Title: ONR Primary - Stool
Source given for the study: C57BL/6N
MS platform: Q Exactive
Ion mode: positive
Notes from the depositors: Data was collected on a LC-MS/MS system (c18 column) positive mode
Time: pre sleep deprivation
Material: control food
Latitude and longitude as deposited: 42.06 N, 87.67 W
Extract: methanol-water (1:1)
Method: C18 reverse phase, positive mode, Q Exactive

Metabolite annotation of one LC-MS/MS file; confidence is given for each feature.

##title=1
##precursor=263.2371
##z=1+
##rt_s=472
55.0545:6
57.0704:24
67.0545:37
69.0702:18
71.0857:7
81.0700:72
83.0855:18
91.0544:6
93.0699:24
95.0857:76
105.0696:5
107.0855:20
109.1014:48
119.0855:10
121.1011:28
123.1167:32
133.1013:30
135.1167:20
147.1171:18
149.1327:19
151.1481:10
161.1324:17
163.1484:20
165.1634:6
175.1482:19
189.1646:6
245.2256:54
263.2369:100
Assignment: Main product ions: 245.2256 C18H29+, 109.1014 C8H13+, 95.0857 C7H11+, 81.0700 C6H9+. Composition C18H31O+; not identified further. Likely class: Fatty Acyls.

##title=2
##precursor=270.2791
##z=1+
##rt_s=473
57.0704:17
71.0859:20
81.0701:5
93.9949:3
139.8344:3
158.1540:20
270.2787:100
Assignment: Peaks explained: 158.1540 C9H20NO+, 71.0859 C5H11+. Likely formula C17H35NO ([M+H]+, ion C17H36NO+).
Structure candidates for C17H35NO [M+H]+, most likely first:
  0.28 N,N-bis(2-ethylhexyl)formamide, CCCCC(CC)CN(C=O)CC(CC)CCCC
  0.06 N,N-dioctylformamide, CCCCCCCCN(C=O)CCCCCCCC
  0.04 N-octylnonanamide, CCCCCCCCNC(=O)CCCCCCCC
  0.62 none of these

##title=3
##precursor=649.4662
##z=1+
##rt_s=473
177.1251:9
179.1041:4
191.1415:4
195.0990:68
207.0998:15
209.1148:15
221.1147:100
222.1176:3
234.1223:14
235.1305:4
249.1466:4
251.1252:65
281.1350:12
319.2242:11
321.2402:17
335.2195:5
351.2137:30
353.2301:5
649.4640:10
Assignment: Not annotated.

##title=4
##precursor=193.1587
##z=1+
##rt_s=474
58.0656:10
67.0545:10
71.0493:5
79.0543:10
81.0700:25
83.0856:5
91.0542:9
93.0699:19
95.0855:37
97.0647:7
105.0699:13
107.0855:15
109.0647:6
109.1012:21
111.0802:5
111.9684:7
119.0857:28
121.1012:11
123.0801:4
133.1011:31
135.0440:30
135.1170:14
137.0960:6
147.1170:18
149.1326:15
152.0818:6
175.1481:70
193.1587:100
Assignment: Assigned ions: 175.1481 C13H19+, 133.1011 C10H13+, 119.0857 C9H11+, 109.1012 C8H13+, 95.0855 C7H11+, 81.0700 C6H9+. Composition C13H21O+; not identified further.

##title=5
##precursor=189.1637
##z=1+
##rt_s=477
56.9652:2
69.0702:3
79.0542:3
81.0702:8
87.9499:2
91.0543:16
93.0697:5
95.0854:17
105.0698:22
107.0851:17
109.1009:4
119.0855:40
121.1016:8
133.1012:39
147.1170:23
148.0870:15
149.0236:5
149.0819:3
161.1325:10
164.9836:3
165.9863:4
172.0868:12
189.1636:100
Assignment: Main product ions: 147.1170 C11H15+, 133.1012 C10H13+, 119.0855 C9H11+, 107.0851 C8H11+, 105.0698 C8H9+, 95.0854 C7H11+. Composition C14H21+; not identified further.
Structure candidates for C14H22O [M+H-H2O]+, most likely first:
  0.09 C=C(C)C1CCC2(C)CCC(O)C=C2C1
  0.03 CC1(O)CCC2C=CCC3C(C21)C3(C)C (in silico)
  0.03 CC1=CC2(C=CC(C)O2)C(C(C)C)CC1
  0.85 none of these

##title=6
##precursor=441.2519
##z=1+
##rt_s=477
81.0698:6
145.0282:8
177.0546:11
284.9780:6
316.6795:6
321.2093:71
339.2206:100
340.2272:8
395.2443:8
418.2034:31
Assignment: No confident match or formula.

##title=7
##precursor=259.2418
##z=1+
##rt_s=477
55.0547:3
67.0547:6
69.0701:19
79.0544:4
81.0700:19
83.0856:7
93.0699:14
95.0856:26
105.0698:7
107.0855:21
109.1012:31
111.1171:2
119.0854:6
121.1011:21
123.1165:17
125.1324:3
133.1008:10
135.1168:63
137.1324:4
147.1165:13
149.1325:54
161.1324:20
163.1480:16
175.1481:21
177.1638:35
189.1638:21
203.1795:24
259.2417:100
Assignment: Main product ions: 203.1795 C15H23+, 177.1638 C13H21+, 149.1325 C11H17+, 135.1168 C10H15+, 109.1012 C8H13+, 95.0856 C7H11+. Composition C19H31+; not identified further.

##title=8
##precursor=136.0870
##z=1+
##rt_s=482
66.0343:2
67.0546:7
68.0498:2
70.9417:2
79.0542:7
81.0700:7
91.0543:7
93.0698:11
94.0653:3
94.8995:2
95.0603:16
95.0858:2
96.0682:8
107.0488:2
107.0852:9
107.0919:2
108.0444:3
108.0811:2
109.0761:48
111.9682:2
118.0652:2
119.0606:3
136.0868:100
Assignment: Main product ions: 109.0761 C6H9N2+, 95.0603 C5H7N2+, 81.0700 C6H9+. Composition C7H10N3+; not identified further.

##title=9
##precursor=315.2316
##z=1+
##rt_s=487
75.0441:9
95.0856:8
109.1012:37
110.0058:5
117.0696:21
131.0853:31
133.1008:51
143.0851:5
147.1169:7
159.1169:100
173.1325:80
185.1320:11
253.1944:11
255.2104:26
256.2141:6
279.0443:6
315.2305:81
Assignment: Peaks explained: 173.1325 C13H17+, 159.1169 C12H15+. Composition C21H31O2+; not identified further. Likely class: Prenol lipids.

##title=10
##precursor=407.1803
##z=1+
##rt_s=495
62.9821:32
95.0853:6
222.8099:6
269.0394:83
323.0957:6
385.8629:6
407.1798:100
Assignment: Unknown.

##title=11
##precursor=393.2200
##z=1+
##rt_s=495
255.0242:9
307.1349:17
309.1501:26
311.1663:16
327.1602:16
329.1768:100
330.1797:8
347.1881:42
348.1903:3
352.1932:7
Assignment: Unknown.

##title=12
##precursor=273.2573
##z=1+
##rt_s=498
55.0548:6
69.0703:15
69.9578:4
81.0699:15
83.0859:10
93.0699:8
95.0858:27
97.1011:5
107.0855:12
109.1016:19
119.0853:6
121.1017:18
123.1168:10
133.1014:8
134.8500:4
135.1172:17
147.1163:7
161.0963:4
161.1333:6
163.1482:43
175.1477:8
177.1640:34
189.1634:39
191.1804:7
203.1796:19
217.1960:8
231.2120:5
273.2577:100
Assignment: Composition C20H33+; not identified further.

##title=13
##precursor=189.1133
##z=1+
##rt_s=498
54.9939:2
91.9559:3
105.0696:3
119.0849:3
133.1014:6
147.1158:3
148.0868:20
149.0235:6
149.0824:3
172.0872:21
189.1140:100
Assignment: Fragments: 172.0872 C10H10N3+, 149.0824 C7H9N4+, 148.0868 C8H10N3+, 105.0696 C8H9+. Composition C10H13N4+; not identified further.

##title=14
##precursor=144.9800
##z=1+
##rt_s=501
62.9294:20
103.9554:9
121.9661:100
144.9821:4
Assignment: Unknown.

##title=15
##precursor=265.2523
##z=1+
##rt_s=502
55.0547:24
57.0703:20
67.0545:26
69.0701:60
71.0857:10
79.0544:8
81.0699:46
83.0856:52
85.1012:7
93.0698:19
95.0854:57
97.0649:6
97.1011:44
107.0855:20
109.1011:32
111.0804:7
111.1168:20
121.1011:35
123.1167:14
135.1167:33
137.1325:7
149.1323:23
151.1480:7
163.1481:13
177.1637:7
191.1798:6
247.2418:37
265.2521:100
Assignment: Lipid FA 18:1 (C18H34O2, [M+H-H2O]+), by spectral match.

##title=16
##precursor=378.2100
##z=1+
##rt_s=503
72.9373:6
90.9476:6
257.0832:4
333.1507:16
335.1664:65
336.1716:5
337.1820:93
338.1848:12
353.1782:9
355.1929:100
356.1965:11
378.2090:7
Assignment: Unknown.

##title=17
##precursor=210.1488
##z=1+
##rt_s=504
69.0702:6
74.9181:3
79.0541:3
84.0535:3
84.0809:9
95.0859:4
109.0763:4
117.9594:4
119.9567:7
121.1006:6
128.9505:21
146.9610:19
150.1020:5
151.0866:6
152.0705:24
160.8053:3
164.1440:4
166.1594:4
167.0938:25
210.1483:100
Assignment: Fragments: 152.0705 C8H10NO2+, 121.1006 C9H13+, 84.0809 C5H10N+, 69.0702 C5H9+. Composition C12H20NO2+; not identified further.

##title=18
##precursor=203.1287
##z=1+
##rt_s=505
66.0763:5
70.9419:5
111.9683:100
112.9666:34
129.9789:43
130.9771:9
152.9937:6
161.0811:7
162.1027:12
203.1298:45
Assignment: Unassigned.

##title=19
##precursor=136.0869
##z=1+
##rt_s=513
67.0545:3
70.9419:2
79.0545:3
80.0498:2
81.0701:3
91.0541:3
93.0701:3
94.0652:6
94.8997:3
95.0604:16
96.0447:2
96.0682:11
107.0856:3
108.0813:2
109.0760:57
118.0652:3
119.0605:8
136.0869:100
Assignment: Main product ions: 119.0605 C7H7N2+, 109.0760 C6H9N2+, 95.0604 C5H7N2+, 94.0652 C6H8N+. Composition C7H10N3+; not identified further.

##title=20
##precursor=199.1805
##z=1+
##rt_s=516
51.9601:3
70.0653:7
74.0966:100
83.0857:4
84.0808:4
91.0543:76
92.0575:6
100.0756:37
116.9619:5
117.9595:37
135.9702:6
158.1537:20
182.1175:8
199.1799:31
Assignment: Fragment formulas: 158.1537 C9H20NO+, 100.0756 C5H10NO+, 91.0543 C7H7+, 74.0966 C4H12N+. Likely formula C11H22N2O ([M+H]+, ion C11H23N2O+). Likely class: Organic carbonic acids and derivatives.
Structure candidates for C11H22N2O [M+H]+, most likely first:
  0.38 3-cyclohexyl-1,1-diethylurea, CCN(CC)C(=O)NC1CCCCC1
  0.62 none of these

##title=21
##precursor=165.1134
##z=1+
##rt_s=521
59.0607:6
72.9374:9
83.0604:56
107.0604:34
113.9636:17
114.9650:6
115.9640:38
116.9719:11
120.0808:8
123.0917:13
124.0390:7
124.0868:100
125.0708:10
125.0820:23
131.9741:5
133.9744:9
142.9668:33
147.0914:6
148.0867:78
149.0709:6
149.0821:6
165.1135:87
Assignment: Composition C8H13N4+; not identified further.

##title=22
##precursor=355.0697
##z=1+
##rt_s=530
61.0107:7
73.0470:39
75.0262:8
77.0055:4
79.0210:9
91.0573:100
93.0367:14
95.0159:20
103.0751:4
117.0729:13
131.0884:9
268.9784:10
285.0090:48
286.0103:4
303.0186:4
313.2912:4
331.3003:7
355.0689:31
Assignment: Unknown.
